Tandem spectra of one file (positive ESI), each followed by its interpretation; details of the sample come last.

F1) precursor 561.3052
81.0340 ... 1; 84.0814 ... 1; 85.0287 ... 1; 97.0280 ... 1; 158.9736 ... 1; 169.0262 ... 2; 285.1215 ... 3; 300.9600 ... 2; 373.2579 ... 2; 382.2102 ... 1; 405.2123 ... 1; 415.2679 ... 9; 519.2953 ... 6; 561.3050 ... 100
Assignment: Likely formula C30H42N4O5 ([M+Na]+, ion C30H42N4NaO5+). This ion alone may not settle the call. Observed at 306 s. CE 40.
Peak formulas, by exact mass: m/z 561.3050 C30H42N4NaO5+ (precursor); m/z 519.2953 C28H40N4NaO4+ (loss of C2H2O); m/z 415.2679 C21H36N4NaO3+ (loss of C9H6O2); m/z 382.2102 C20H29N3NaO3+ (loss of C10H13NO2); m/z 373.2579 C19H34N4NaO2+ (loss of C11H8O3); m/z 169.0262 C9H6NaO2+; m/z 97.0280 C5H5O2+; m/z 85.0287 C4H5O2+; m/z 84.0814 C5H10N+; m/z 81.0340 C5H5O+

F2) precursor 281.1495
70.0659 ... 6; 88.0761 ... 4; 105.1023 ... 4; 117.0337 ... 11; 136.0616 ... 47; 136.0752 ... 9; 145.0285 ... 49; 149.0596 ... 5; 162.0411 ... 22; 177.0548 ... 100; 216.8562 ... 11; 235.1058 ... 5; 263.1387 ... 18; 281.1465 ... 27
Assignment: Likely formula C14H20N2O4 ([M+H]+, ion C14H21N2O4+). Observed at 307 s. CE 40.
Structure candidates for C14H20N2O4 [M+H]+, most likely first: 7% COc1cc(C=CC(O)=NCCC(O)CN)ccc1O; 4% COc1cc(C=CC(=O)NCC(O)CCN)ccc1O; 89% none of these
Peak formulas, by exact mass: m/z 263.1387 C14H19N2O3+ (loss of H2O); m/z 177.0548 C10H9O3+ (loss of C4H12N2O); m/z 149.0596 C9H9O2+ (loss of C5H12N2O2); m/z 145.0285 C9H5O2+ (loss of C5H16N2O2); m/z 136.0752 C8H10NO+ (loss of C6H11NO3); m/z 136.0616 C4H10NO4+ (loss of C10H11N); m/z 117.0337 C8H5O+ (loss of C6H16N2O3); m/z 105.1023 C4H13N2O+ (loss of C10H8O3); m/z 88.0761 C4H10NO+ (loss of C10H11NO3); m/z 70.0659 C4H8N+

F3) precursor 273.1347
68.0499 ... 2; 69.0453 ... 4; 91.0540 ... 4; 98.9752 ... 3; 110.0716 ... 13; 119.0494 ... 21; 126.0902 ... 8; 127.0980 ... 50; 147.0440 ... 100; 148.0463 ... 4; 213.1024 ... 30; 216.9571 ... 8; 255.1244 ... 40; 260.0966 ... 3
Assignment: Likely formula C14H16N4O2 ([M+H]+, ion C14H17N4O2+). Class: Cinnamic acids and derivatives. Observed at 307 s. CE 40.
Peak formulas, by exact mass: m/z 255.1244 C14H15N4O+ (loss of H2O); m/z 213.1024 C13H13N2O+ (loss of CH4N2O); m/z 147.0440 C9H7O2+ (loss of C5H10N4); m/z 127.0980 C5H11N4+ (loss of C9H6O2); m/z 119.0494 C8H7O+ (loss of C6H10N4O); m/z 110.0716 C5H8N3+ (loss of C9H9NO2); m/z 69.0453 C3H5N2+

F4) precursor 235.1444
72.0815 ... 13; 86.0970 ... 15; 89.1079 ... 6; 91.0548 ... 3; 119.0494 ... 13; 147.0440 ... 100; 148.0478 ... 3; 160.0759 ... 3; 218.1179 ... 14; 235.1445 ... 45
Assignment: Tentative: Coumaroyl putrescin (C13H18N2O2, [M+H]+), NCCCCNC(=O)C=Cc1ccc(O)cc1, or a close isomer. Observed at 308 s. CE 40.
Peak formulas, by exact mass: m/z 235.1445 C13H19N2O2+ (precursor); m/z 218.1179 C13H16NO2+ (loss of NH3); m/z 147.0440 C9H7O2+ (loss of C4H12N2); m/z 119.0494 C8H7O+ (loss of C5H12N2O); m/z 91.0548 C7H7+ (loss of C6H12N2O2); m/z 89.1079 C4H13N2+ (loss of C9H6O2)

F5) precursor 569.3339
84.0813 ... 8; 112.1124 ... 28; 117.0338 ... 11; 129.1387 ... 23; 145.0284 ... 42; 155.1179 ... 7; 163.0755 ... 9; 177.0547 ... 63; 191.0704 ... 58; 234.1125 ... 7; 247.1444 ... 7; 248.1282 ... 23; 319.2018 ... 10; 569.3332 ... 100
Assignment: Likely formula C31H44N4O6 ([M+H]+, ion C31H45N4O6+). Class: Cinnamic acids and derivatives. Observed at 308 s. CE 40.
Structure candidates for C31H44N4O6 [M+H]+, most likely first: 6% COc1cc(C=CC(=O)N(CCCN)CCCCNCCCNC(=O)C=Cc2ccc(OC)c(OC)c2)ccc1O (in silico); 5% COc1cc(C=CC(=O)N(CCCN)CCCCN(CCCN)C(=O)C=Cc2ccc(OC)c(OC)c2)ccc1O (in silico); 89% none of these
Peak formulas, by exact mass: m/z 569.3332 C31H45N4O6+ (precursor); m/z 319.2018 C18H27N2O3+; m/z 248.1282 C14H18NO3+; m/z 247.1444 C14H19N2O2+; m/z 234.1125 C13H16NO3+; m/z 191.0704 C11H11O3+; m/z 177.0547 C10H9O3+; m/z 163.0755 C10H11O2+; m/z 155.1179 C8H15N2O+; m/z 145.0284 C9H5O2+; m/z 129.1387 C7H17N2+; m/z 117.0338 C8H5O+; m/z 112.1124 C7H14N+; m/z 84.0813 C5H10N+

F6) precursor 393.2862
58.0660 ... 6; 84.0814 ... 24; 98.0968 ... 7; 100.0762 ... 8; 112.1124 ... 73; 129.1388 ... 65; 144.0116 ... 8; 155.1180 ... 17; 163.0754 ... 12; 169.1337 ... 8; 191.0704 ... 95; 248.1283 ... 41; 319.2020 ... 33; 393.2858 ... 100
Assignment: Likely formula C21H36N4O3 ([M+H]+, ion C21H37N4O3+). Observed at 308 s. CE 40.
Structure candidates for C21H36N4O3 [M+H]+, most likely first: 15% COc1ccc(C=CC(=O)NCCCNCCCCNCCCN)cc1OC (in silico); 85% none of these
Peak formulas, by exact mass: m/z 393.2858 C21H37N4O3+ (precursor); m/z 319.2020 C18H27N2O3+ (loss of C3H10N2); m/z 248.1283 C14H18NO3+ (loss of C7H19N3); m/z 191.0704 C11H11O3+; m/z 169.1337 C9H17N2O+; m/z 163.0754 C10H11O2+; m/z 155.1180 C8H15N2O+; m/z 129.1388 C7H17N2+; m/z 112.1124 C7H14N+; m/z 100.0762 C5H10NO+; m/z 98.0968 C6H12N+; m/z 84.0814 C5H10N+; m/z 58.0660 C3H8N+

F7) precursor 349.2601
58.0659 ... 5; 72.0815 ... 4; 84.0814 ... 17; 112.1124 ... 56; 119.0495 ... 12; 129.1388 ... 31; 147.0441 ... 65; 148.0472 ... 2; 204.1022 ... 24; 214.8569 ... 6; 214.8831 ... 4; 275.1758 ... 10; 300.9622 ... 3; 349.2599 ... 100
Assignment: Likely formula C19H32N4O2 ([M+H]+, ion C19H33N4O2+). Observed at 308 s. CE 40.
Structure candidates for C19H32N4O2 [M+H]+, most likely first: 19% NCCCNCCCCNCCCNC(=O)C=Cc1ccc(O)cc1 (in silico); 13% NCCCNCCCCNCCCNC(=O)C=Cc1cccc(O)c1; 68% none of these
Peak formulas, by exact mass: m/z 349.2599 C19H33N4O2+ (precursor); m/z 275.1758 C16H23N2O2+ (loss of C3H10N2); m/z 204.1022 C12H14NO2+ (loss of C7H19N3); m/z 147.0441 C9H7O2+; m/z 129.1388 C7H17N2+; m/z 119.0495 C8H7O+; m/z 112.1124 C7H14N+; m/z 84.0814 C5H10N+; m/z 72.0815 C4H10N+; m/z 58.0659 C3H8N+

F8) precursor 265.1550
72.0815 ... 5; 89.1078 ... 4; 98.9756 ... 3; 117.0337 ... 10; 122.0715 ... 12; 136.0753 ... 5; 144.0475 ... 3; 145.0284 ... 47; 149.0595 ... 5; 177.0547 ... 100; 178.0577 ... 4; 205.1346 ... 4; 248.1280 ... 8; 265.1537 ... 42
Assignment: Formula C14H20N2O3, ion [M+H]+. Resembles Feruloylputrescine (COc1cc(C=CC(=O)NCCCCN)ccc1O) but not peak for peak; possibly an isomer. Belongs to Cinnamic acids and derivatives. Observed at 308 s. CE 40.
Peak formulas, by exact mass: m/z 265.1537 C14H21N2O3+ (precursor); m/z 248.1280 C14H18NO3+ (loss of NH3); m/z 177.0547 C10H9O3+ (loss of C4H12N2); m/z 149.0595 C9H9O2+ (loss of C5H12N2O); m/z 145.0284 C9H5O2+ (loss of C5H16N2O); m/z 117.0337 C8H5O+ (loss of C6H16N2O2); m/z 89.1078 C4H13N2+ (loss of C10H8O3); m/z 72.0815 C4H10N+ (loss of C10H11NO3)

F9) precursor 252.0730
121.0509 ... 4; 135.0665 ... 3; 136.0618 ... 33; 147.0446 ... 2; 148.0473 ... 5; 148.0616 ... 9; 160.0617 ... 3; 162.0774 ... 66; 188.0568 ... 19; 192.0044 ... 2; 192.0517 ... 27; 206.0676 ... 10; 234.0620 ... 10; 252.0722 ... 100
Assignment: Ion formula C9H10N5O4+; adduct and structure open. Class: Carboxylic acids and derivatives. Observed at 308 s. CE 40.
Peak formulas, by exact mass: m/z 252.0722 C9H10N5O4+ (precursor); m/z 234.0620 C9H8N5O3+ (loss of H2O); m/z 206.0676 C8H8N5O2+ (loss of CH2O2); m/z 192.0517 C7H6N5O2+ (loss of C2H4O2); m/z 188.0568 C8H6N5O+ (loss of CH2O2 + H2O); m/z 162.0774 C7H8N5+ (loss of C2H2O4); m/z 136.0618 C5H6N5+ (loss of C4H4O4); m/z 135.0665 C6H7N4+ (loss of C3H3NO4); m/z 121.0509 C5H5N4+ (loss of C4H5NO4)

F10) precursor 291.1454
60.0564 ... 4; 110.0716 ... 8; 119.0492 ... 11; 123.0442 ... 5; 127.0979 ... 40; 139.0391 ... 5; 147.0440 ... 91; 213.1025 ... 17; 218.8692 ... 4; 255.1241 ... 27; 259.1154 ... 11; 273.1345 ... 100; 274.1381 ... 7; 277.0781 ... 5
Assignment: Best ion formula, uncertain: C14H19N4O3+. Observed at 308 s. CE 40.
Peak formulas, by exact mass: m/z 273.1345 C14H17N4O2+ (loss of H2O); m/z 255.1241 C14H15N4O+ (loss of 2 H2O); m/z 213.1025 C13H13N2O+ (loss of CH6N2O2); m/z 147.0440 C9H7O2+ (loss of C5H12N4O); m/z 139.0391 C7H7O3+ (loss of C7H12N4); m/z 127.0979 C5H11N4+ (loss of C9H8O3); m/z 123.0442 C7H7O2+ (loss of C7H12N4O); m/z 119.0492 C8H7O+ (loss of C6H12N4O2); m/z 110.0716 C5H8N3+ (loss of C9H11NO3)

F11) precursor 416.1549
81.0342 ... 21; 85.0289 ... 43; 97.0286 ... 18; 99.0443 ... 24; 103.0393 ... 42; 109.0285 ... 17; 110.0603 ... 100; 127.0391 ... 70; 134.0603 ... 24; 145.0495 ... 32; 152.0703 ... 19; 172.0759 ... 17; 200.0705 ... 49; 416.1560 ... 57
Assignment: Likely formula C18H25NO10 ([M+H]+, ion C18H26NO10+). Class: Saccharolipids. Observed at 309 s. CE 40.
Structure candidates for C18H25NO10 [M+H]+, most likely first: 10% CC(O)(CC(=O)O)CC(=O)OCC1OC(Oc2ccc(N)cc2)C(O)C(O)C1O (in silico); 90% none of these
Peak formulas, by exact mass: m/z 416.1560 C18H26NO10+ (precursor); m/z 200.0705 C12H10NO2+; m/z 172.0759 C11H10NO+; m/z 152.0703 C8H10NO2+; m/z 145.0495 C6H9O4+; m/z 134.0603 C8H8NO+; m/z 127.0391 C6H7O3+; m/z 110.0603 C6H8NO+; m/z 109.0285 C6H5O2+; m/z 103.0393 C4H7O3+; m/z 99.0443 C5H7O2+; m/z 97.0286 C5H5O2+; m/z 85.0289 C4H5O2+; m/z 81.0342 C5H5O+

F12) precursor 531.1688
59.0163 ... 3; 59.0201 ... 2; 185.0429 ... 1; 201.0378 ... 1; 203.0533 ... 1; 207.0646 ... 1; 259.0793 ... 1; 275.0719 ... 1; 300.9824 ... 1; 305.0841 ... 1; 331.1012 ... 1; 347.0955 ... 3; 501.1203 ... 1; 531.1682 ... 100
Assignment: Likely formula C21H32O14 ([M+Na]+, ion C21H32NaO14+). Observed at 309 s. CE 40.
Structure candidates for C21H32O14 [M+Na]+, most likely first: 12% COc1cc(OC2OC(COC3OC(CO)C(O)C(O)C3O)C(O)C(O)C2O)cc(OC)c1OC (in silico); 88% none of these
Peak formulas, by exact mass: m/z 531.1682 C21H32NaO14+ (precursor); m/z 501.1203 C19H26NaO14+ (loss of C2H6); m/z 347.0955 C12H20NaO10+ (loss of C9H12O4); m/z 331.1012 C12H20NaO9+; m/z 305.0841 C10H18NaO9+; m/z 300.9824 C8H6NaO11+; m/z 275.0719 C18H11O3+; m/z 259.0793 C9H16NaO7+; m/z 203.0533 C6H12NaO6+; m/z 201.0378 C6H10NaO6+; m/z 185.0429 C6H10NaO5+

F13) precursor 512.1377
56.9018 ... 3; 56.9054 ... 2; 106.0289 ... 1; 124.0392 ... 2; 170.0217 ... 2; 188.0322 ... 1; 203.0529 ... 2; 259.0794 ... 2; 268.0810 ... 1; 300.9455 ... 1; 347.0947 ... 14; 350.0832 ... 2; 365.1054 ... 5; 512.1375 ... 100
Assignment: Likely formula C20H27NO13 ([M+Na]+, ion C20H27NNaO13+). Observed at 309 s. CE 40.
Peak formulas, by exact mass: m/z 512.1375 C20H27NNaO13+ (precursor); m/z 365.1054 C12H22NaO11+ (loss of C8H5NO2); m/z 347.0947 C12H20NaO10+ (loss of C8H7NO3); m/z 259.0794 C9H16NaO7+; m/z 203.0529 C6H12NaO6+; m/z 188.0322 C8H7NNaO3+; m/z 170.0217 C8H5NNaO2+; m/z 124.0392 C6H6NO2+; m/z 106.0289 C6H4NO+

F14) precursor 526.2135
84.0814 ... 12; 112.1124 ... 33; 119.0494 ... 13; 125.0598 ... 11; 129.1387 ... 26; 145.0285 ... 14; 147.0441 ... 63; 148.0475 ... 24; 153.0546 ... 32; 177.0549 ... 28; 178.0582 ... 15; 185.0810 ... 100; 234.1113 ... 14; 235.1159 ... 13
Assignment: Ion formula C21H36NO14+; adduct and structure open. Observed at 309 s. CE 40.
Peak formulas, by exact mass: m/z 185.0810 C9H13O4+; m/z 177.0549 C10H9O3+; m/z 153.0546 C8H9O3+; m/z 147.0441 C9H7O2+; m/z 145.0285 C9H5O2+; m/z 125.0598 C7H9O2+; m/z 119.0494 C8H7O+

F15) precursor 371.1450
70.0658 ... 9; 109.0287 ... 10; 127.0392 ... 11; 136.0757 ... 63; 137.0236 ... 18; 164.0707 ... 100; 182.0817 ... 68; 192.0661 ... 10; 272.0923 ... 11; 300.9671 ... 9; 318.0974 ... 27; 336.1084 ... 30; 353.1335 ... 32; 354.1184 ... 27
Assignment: Best ion formula, uncertain: C16H23N2O8+. Observed at 310 s. CE 40.
Peak formulas, by exact mass: m/z 354.1184 C16H20NO8+ (loss of NH3); m/z 353.1335 C16H21N2O7+ (loss of H2O); m/z 336.1084 C16H18NO7+ (loss of H2O + NH3); m/z 318.0974 C16H16NO6+ (loss of 2 H2O + NH3); m/z 272.0923 C15H14NO4+ (loss of CH9NO4); m/z 192.0661 C10H10NO3+ (loss of C6H13NO5); m/z 182.0817 C9H12NO3+ (loss of C7H11NO5); m/z 164.0707 C9H10NO2+; m/z 137.0236 C7H5O3+; m/z 136.0757 C8H10NO+; m/z 127.0392 C6H7O3+; m/z 109.0287 C6H5O2+; m/z 70.0658 C4H8N+

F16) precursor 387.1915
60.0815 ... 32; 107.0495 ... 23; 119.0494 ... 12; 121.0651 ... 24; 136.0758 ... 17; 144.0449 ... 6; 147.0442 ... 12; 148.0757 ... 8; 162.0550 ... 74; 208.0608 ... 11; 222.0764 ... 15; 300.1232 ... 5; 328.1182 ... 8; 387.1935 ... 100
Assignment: Likely formula C21H27N2O5 ([M]+, ion C21H27N2O5+). Class: Carboxylic acids and derivatives. Observed at 310 s. CE 40.
Structure candidates for C21H27N2O5 [M]+, most likely first: 22% C[N+](C)(C)C(Cc1ccc(O)cc1)C(=O)NC(Cc1ccc(O)cc1)C(=O)O (in silico); 78% none of these
Peak formulas, by exact mass: m/z 387.1935 C21H27N2O5+ (precursor); m/z 328.1182 C18H18NO5+ (loss of C3H9N); m/z 300.1232 C17H18NO4+ (loss of C4H9NO); m/z 222.0764 C11H12NO4+ (loss of C10H15NO); m/z 208.0608 C10H10NO4+ (loss of C11H17NO); m/z 162.0550 C9H8NO2+; m/z 148.0757 C9H10NO+; m/z 147.0442 C9H7O2+; m/z 144.0449 C9H6NO+; m/z 136.0758 C8H10NO+; m/z 121.0651 C8H9O+; m/z 119.0494 C8H7O+; m/z 107.0495 C7H7O+; m/z 60.0815 C3H10N+

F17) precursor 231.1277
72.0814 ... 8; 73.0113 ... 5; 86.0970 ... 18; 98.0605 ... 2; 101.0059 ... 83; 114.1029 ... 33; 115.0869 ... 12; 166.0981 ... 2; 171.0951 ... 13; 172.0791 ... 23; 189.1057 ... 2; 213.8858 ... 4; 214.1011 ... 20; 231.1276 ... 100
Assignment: Likely formula C9H18N4OS ([M+H]+, ion C9H19N4OS+). Class: Carboxylic acids and derivatives. Observed at 310 s. CE 40.
Structure candidates for C9H18N4OS [M+H]+, most likely first: 16% CSC=CC(=O)NCCCCNC(=N)N (in silico); 4% CSC=CC(=O)NC(=N)NCCCCN (in silico); 80% none of these
Peak formulas, by exact mass: m/z 231.1276 C9H19N4OS+ (precursor); m/z 214.1011 C9H16N3OS+ (loss of NH3); m/z 172.0791 C8H14NOS+ (loss of CH5N3); m/z 171.0951 C8H15N2S+ (loss of CH4N2O); m/z 115.0869 C5H11N2O+ (loss of C4H8N2S); m/z 114.1029 C5H12N3+ (loss of C4H7NOS); m/z 101.0059 C4H5OS+ (loss of C5H14N4); m/z 86.0970 C5H12N+ (loss of C4H7N3OS); m/z 73.0113 C3H5S+ (loss of C6H14N4O); m/z 72.0814 C4H10N+ (loss of C5H9N3OS)

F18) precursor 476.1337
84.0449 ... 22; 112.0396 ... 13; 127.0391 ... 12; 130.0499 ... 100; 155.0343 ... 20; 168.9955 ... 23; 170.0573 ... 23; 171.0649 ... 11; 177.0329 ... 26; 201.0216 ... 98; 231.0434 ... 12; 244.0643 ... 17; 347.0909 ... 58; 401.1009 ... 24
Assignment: Likely formula C18H25N3O10S ([M+H]+, ion C18H26N3O10S+). Class: Carboxylic acids and derivatives. Observed at 310 s. CE 40.
Peak formulas, by exact mass: m/z 401.1009 C16H21N2O8S+ (loss of C2H5NO2); m/z 347.0909 C13H19N2O7S+ (loss of C5H7NO3); m/z 244.0643 C10H14NO4S+; m/z 231.0434 C8H11N2O4S+; m/z 201.0216 C8H9O4S+; m/z 177.0329 C5H9N2O3S+; m/z 171.0649 C8H11O4+; m/z 170.0573 C6H8N3O3+; m/z 168.9955 C7H5O3S+; m/z 155.0343 C7H7O4+; m/z 130.0499 C5H8NO3+; m/z 127.0391 C6H7O3+; m/z 112.0396 C5H6NO2+; m/z 84.0449 C4H6NO+

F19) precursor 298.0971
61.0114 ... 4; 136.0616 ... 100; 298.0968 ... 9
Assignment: [M+H]+, C11H15N5O3S, CSCC1OC(n2cnc3c(N)ncnc32)C(O)C1O, 5'-methylthioadenosine [level 2]. Observed at 311 s. CE 40.
Peak formulas, by exact mass: m/z 298.0968 C11H16N5O3S+ (precursor); m/z 136.0616 C5H6N5+ protonated adenine; m/z 61.0114 C2H5S+

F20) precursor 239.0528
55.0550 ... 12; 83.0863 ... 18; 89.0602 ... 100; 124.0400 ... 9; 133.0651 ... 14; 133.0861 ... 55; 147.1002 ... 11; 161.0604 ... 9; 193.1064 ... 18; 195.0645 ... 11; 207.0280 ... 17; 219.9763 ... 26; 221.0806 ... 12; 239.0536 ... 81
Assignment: Ion formula C9H12NaO6+; adduct and structure open. This ion alone may not settle the call. Observed at 311 s. CE 40.
Peak formulas, by exact mass: m/z 239.0536 C9H12NaO6+ (precursor); m/z 207.0280 C8H8NaO5+ (loss of CH4O); m/z 89.0602 C4H9O2+ (loss of C5H3NaO4); m/z 83.0863 C6H11+ (loss of C3HNaO6); m/z 55.0550 C4H7+ (loss of C5H5NaO6)

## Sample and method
Source: Triticum aestivum
Instrument: Thermo Q Exactive HF-X Orbitrap
Extract: 80% methanol
Method: positive polarity, C18
Material: grain
Strain: Zhengmai 7698
This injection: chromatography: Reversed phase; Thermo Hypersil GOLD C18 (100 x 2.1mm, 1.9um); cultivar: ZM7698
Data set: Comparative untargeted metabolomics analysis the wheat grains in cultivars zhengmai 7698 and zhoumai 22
